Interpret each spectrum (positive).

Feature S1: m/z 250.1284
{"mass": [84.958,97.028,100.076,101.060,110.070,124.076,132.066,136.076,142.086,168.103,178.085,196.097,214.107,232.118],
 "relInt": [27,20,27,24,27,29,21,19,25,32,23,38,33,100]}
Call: Ion C10H20NO6+, likely [M+H]+ of C10H19NO6; structure open. tR 24 s.
Candidates for C10H19NO6 [M+H]+, with the chance of each: O=C(O)CCCCNCC(=O)C(O)C(O)CO (in silico), p=0.06; O=C(O)CCCCNCC1(O)OCC(O)C1O, p=0.05; other, p=0.89
Peak formulas, by exact mass: 97.028 C5H5O2+; 100.076 C5H10NO+; 101.060 C5H9O2+; 124.076 C7H10NO+; 132.066 C5H10NO3+; 136.076 C8H10NO+; 142.086 C7H12NO2+; 168.103 C9H14NO2+; 178.085 C10H12NO2+; 196.097 C10H14NO3+; 214.107 C10H16NO4+; 232.118 C10H18NO5+

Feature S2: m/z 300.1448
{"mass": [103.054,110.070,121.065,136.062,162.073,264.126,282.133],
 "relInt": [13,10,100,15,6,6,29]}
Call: Ion C14H22NO6+, likely [M+H]+ of C14H21NO6; structure open. tR 45 s.
Candidates for C14H21NO6 [M+H]+, with the chance of each: Oc1ccc(CCNCC2(O)OCC(O)C(O)C2O)cc1 (in silico), p=0.06; OCC1OC(O)(CNCCc2ccc(O)cc2)C(O)C1O (in silico), p=0.05; other, p=0.89
Peak formulas, by exact mass: 103.054 C8H7+; 121.065 C8H9O+; 282.133 C14H20NO5+

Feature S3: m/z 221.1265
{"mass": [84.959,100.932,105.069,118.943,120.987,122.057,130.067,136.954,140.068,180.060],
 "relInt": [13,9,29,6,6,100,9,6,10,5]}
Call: Composition C10H18N2NaO2+; not identified further. tR 84 s.
Peak formulas, by exact mass: 122.057 C5H9NNaO+; 140.068 C5H11NNaO2+

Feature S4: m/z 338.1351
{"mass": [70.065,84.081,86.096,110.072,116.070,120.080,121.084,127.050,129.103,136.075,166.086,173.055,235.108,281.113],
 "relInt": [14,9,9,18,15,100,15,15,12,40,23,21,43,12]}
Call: Ion C15H20N3O6+, likely [M+H]+ of C15H19N3O6; structure open. tR 178 s.
Candidates for C15H19N3O6 [M+H]+, with the chance of each: Gly-Asp-Phe, NCC(=O)NC(CC(=O)O)C(=O)NC(Cc1ccccc1)C(=O)O, p=0.18; other, p=0.82
Peak formulas, by exact mass: 70.065 C4H8N+; 84.081 C5H10N+; 86.096 C5H12N+; 110.072 C5H8N3+; 116.070 C5H10NO2+; 120.080 C8H10N+; 127.050 C5H7N2O2+; 129.103 C6H13N2O+; 136.075 C8H10NO+; 166.086 C9H12NO2+; 173.055 C6H9N2O4+; 235.108 C12H15N2O3+; 281.113 C13H17N2O5+

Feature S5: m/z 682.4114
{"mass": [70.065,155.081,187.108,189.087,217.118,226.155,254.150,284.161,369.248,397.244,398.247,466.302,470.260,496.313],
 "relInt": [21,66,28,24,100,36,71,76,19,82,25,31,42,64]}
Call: Ion C32H56N7O9+, likely [M+H]+ of C32H55N7O9; structure open. tR 221 s.
Peak formulas, by exact mass: 70.065 C4H8N+; 155.081 C7H11N2O2+; 187.108 C8H15N2O3+; 226.155 C11H20N3O2+; 254.150 C12H20N3O3+

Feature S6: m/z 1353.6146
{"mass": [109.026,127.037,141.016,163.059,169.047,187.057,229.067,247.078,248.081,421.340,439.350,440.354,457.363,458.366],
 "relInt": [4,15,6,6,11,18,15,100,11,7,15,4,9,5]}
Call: Composition C63H101O31+; not identified further. Class: Organooxygen compounds. tR 273 s.
Peak formulas, by exact mass: 127.037 C6H7O3+; 163.059 C6H11O5+; 169.047 C8H9O4+; 187.057 C8H11O5+; 229.067 C10H13O6+; 247.078 C10H15O7+; 421.340 C30H45O+; 457.363 C30H49O3+

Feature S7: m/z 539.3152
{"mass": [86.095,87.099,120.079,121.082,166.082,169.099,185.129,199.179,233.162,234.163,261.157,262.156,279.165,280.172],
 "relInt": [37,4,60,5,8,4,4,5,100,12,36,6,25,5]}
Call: Composition C30H43N4O5+; not identified further. Class: Polypeptides. tR 276 s.
Peak formulas, by exact mass: 86.095 C5H12N+; 120.079 C8H10N+; 166.082 C4H12N3O4+; 199.179 C11H23N2O+; 279.165 C10H23N4O5+

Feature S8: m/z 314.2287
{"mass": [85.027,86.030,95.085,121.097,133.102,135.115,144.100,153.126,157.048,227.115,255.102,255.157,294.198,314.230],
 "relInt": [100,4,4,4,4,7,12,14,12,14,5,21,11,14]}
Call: Composition C17H32NO4+; not identified further. Class: Fatty Acyls. tR 289 s.
Peak formulas, by exact mass: 85.027 C4H5O2+; 95.085 C7H11+; 133.102 C10H13+; 135.115 C10H15+; 144.100 C7H14NO2+; 153.126 C10H17O+; 157.048 C7H9O4+; 255.157 C14H23O4+; 314.230 precursor

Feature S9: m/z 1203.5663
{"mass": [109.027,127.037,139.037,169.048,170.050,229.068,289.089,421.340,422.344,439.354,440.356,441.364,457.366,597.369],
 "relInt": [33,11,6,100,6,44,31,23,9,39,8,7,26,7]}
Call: Composition C58H91O26+; not identified further. tR 308 s.
Peak formulas, by exact mass: 109.027 C6H5O2+; 127.037 C6H7O3+; 139.037 C7H7O3+; 169.048 C8H9O4+; 229.068 C10H13O6+; 289.089 C12H17O8+; 421.340 C30H45O+; 439.354 C30H47O2+; 457.366 C30H49O3+

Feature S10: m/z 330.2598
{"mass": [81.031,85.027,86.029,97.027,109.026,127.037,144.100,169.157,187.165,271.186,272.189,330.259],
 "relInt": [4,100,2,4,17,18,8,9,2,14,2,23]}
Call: Composition C18H36NO4+; not identified further. Class: Fatty Acyls. tR 324 s.
Peak formulas, by exact mass: 85.027 C4H5O2+; 109.026 C6H5O2+; 127.037 C6H7O3+; 144.100 C7H14NO2+; 169.157 C11H21O+; 330.259 precursor

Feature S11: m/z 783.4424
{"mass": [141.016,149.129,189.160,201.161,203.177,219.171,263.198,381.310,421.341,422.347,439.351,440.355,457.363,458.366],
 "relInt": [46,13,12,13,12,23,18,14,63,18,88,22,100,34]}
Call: Ion C41H67O14+, likely [M+H]+ of C41H66O14; structure open. tR 325 s.
Peak formulas, by exact mass: 141.016 C6H5O4+; 201.161 C15H21+; 203.177 C15H23+; 263.198 C17H27O2+; 381.310 C27H41O+; 421.341 C30H45O+; 439.351 C30H47O2+; 457.363 C30H49O3+

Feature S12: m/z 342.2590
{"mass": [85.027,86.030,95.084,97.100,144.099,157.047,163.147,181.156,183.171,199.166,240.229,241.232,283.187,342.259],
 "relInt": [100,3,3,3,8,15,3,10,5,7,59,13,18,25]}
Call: Composition C19H36NO4+; not identified further. Class: Fatty Acyls. tR 330 s.
Peak formulas, by exact mass: 85.027 C4H5O2+; 240.229 C15H30NO+; 283.187 C16H27O4+; 342.259 precursor

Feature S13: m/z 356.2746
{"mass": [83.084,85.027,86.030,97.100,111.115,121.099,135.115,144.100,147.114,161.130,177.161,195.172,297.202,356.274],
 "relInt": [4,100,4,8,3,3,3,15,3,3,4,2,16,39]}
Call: Composition C20H38NO4+; not identified further. Class: Fatty Acyls. tR 347 s.
Peak formulas, by exact mass: 85.027 C4H5O2+; 97.100 C7H13+; 144.100 C7H14NO2+; 297.202 C17H29O4+; 356.274 precursor

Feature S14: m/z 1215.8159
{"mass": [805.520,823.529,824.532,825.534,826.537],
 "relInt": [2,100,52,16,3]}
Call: Unassigned. tR 356 s.

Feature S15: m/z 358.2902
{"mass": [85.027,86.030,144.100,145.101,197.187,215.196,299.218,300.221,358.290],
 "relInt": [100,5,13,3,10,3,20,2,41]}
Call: Composition C20H40NO4+; not identified further. Class: Fatty Acyls. tR 360 s.
Peak formulas, by exact mass: 85.027 C4H5O2+; 144.100 C7H14NO2+; 299.218 C17H31O4+; 358.290 precursor

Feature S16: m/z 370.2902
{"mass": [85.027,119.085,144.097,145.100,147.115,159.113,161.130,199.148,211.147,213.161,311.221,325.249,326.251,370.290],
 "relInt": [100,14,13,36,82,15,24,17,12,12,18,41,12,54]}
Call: Composition C21H40NO4+; not identified further. Class: Fatty Acyls. tR 362 s.
Peak formulas, by exact mass: 85.027 C4H5O2+; 119.085 C9H11+; 145.100 C11H13+; 147.115 C11H15+; 161.130 C12H17+; 199.148 C15H19+; 311.221 C18H31O4+; 370.290 precursor

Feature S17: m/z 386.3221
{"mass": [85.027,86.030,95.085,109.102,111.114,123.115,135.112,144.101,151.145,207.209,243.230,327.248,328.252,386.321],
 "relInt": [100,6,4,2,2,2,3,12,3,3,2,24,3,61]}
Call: Composition C22H44NO4+; not identified further. Class: Fatty Acyls. tR 385 s.
Peak formulas, by exact mass: 85.027 C4H5O2+; 144.101 C7H14NO2+; 386.321 precursor

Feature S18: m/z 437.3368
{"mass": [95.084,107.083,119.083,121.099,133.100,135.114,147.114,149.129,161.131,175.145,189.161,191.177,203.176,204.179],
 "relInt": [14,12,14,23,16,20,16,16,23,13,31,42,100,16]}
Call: Composition C30H45O2+; not identified further. Class: Prenol lipids. tR 394 s.
Peak formulas, by exact mass: 95.084 C7H11+; 107.083 C8H11+; 121.099 C9H13+; 133.100 C10H13+; 135.114 C10H15+; 161.131 C12H17+; 191.177 C14H23+; 203.176 C15H23+

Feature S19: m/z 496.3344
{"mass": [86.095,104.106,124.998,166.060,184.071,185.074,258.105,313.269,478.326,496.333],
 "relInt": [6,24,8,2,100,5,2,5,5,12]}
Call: Composition C24H51NO7P+; not identified further. tR 407 s.
Peak formulas, by exact mass: 86.095 C5H12N+; 104.106 C5H14NO+; 124.998 C2H6O4P+; 184.071 C5H15NO4P+; 313.269 C19H37O3+; 478.326 C24H49NO6P+; 496.333 precursor

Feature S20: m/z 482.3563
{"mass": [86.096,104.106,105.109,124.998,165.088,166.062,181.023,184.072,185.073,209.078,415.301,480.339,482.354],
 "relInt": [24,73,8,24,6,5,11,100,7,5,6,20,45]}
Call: Tentative: LPC O-16:0 (C24H52NO6P, [M+H]+). The spectrum gives chain length, not branching or attachment site. tR 415 s.
Peak formulas, by exact mass: 86.096 C5H12N+; 104.106 C5H14NO+; 124.998 C2H6O4P+; 166.062 C5H13NO3P+; 184.072 C5H15NO4P+; 482.354 precursor

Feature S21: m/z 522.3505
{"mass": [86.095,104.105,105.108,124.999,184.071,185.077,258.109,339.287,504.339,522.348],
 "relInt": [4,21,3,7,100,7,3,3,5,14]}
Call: Composition C26H53NO7P+; not identified further. Class: Glycerophospholipids. tR 416 s.
Peak formulas, by exact mass: 86.095 C5H12N+; 104.105 C5H14NO+; 124.999 C2H6O4P+; 184.071 C5H15NO4P+; 504.339 C26H51NO6P+; 522.348 precursor

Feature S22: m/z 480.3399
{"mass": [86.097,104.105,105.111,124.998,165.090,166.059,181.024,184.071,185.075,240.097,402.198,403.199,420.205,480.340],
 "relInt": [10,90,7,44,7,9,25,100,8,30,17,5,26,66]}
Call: Ion C24H51NO6P+, likely [M+H]+ of C24H50NO6P; structure open. Class: Glycerophospholipids. tR 417 s.
Peak formulas, by exact mass: 86.097 C5H12N+; 104.105 C5H14NO+; 124.998 C2H6O4P+; 165.090 C10H13O2+; 181.024 C5H10O5P+; 184.071 C5H15NO4P+; 240.097 C8H19NO5P+; 480.340 precursor

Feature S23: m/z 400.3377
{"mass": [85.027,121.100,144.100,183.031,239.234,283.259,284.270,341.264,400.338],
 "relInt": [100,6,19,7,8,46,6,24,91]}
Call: Composition C23H46NO4+; not identified further. Class: Fatty Acyls. tR 420 s.
Peak formulas, by exact mass: 85.027 C4H5O2+; 121.100 C9H13+; 144.100 C7H14NO2+; 239.234 C16H31O+; 341.264 C20H37O4+; 400.338 precursor

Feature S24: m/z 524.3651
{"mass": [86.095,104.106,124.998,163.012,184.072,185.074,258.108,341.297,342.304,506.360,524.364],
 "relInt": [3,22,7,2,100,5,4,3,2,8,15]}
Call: Composition C26H55NO7P+; not identified further. Class: Glycerophospholipids. tR 443 s.
Peak formulas, by exact mass: 104.106 C5H14NO+; 124.998 C2H6O4P+; 184.072 C5H15NO4P+; 506.360 C26H53NO6P+; 524.364 precursor

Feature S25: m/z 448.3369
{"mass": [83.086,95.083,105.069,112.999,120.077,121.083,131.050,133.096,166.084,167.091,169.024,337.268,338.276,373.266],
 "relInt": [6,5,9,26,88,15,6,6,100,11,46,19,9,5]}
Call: Composition C27H46NO4+; not identified further. Class: Carboxylic acids and derivatives. tR 451 s.
Peak formulas, by exact mass: 83.086 C6H11+; 105.069 C8H9+; 131.050 C9H7O+; 166.084 C9H12NO2+

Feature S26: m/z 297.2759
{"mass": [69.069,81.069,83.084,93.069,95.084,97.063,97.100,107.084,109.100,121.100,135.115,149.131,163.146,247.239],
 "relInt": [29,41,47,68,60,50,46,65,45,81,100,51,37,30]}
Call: Composition C19H37O2+; not identified further. Class: Fatty Acyls. tR 500 s.
Peak formulas, by exact mass: 69.069 C5H9+; 81.069 C6H9+; 83.084 C6H11+; 93.069 C7H9+; 95.084 C7H11+; 97.063 C6H9O+; 97.100 C7H13+; 107.084 C8H11+; 109.100 C8H13+; 121.100 C9H13+; 135.115 C10H15+; 149.131 C11H17+; 163.146 C12H19+; 247.239 C18H31+

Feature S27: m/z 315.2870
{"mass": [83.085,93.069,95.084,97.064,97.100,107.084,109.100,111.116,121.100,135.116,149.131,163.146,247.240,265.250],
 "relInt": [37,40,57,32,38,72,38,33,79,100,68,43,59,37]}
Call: Ion C19H39O3+, likely [M+H]+ of C19H38O3; structure open. Class: Fatty Acyls. tR 501 s.
Peak formulas, by exact mass: 83.085 C6H11+; 93.069 C7H9+; 95.084 C7H11+; 97.064 C6H9O+; 97.100 C7H13+; 107.084 C8H11+; 109.100 C8H13+; 111.116 C8H15+; 121.100 C9H13+; 135.116 C10H15+; 149.131 C11H17+; 163.146 C12H19+; 247.240 C18H31+; 265.250 C18H33O+

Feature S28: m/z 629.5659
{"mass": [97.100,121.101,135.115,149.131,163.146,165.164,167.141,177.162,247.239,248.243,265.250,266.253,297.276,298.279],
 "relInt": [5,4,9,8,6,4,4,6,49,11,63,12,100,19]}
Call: Composition C38H77O6+; not identified further. tR 502 s.
Peak formulas, by exact mass: 97.100 C7H13+; 121.101 C9H13+; 135.115 C10H15+; 149.131 C11H17+; 163.146 C12H19+; 165.164 C12H21+; 167.141 C11H19O+; 177.162 C13H21+; 247.239 C18H31+; 265.250 C18H33O+; 297.276 C19H37O2+

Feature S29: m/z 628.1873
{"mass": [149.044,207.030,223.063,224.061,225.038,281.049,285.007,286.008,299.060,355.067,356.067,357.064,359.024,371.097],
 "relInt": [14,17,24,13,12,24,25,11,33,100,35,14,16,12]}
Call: Level 4: C27H34NO16+. tR 551 s.
Peak formulas, by exact mass: 149.044 C5H9O5+; 225.038 C10H9O6+; 281.049 C9H13O10+; 285.007 C7H9O12+; 299.060 C9H15O11+; 356.067 C7H18NO15+; 357.064 C11H17O13+; 359.024 C13H11O12+; 371.097 C16H19O10+

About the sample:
Species: Acinonyx jubatus
Acquired on: maXis
Treatment: original diet (Special Beef)
Method: C18 positive ESI maXis
Health: unhealthy
Material: feces
Data set: SEED - Cheetah diet / liver necrosis study -- data with LC RT shift
Tags: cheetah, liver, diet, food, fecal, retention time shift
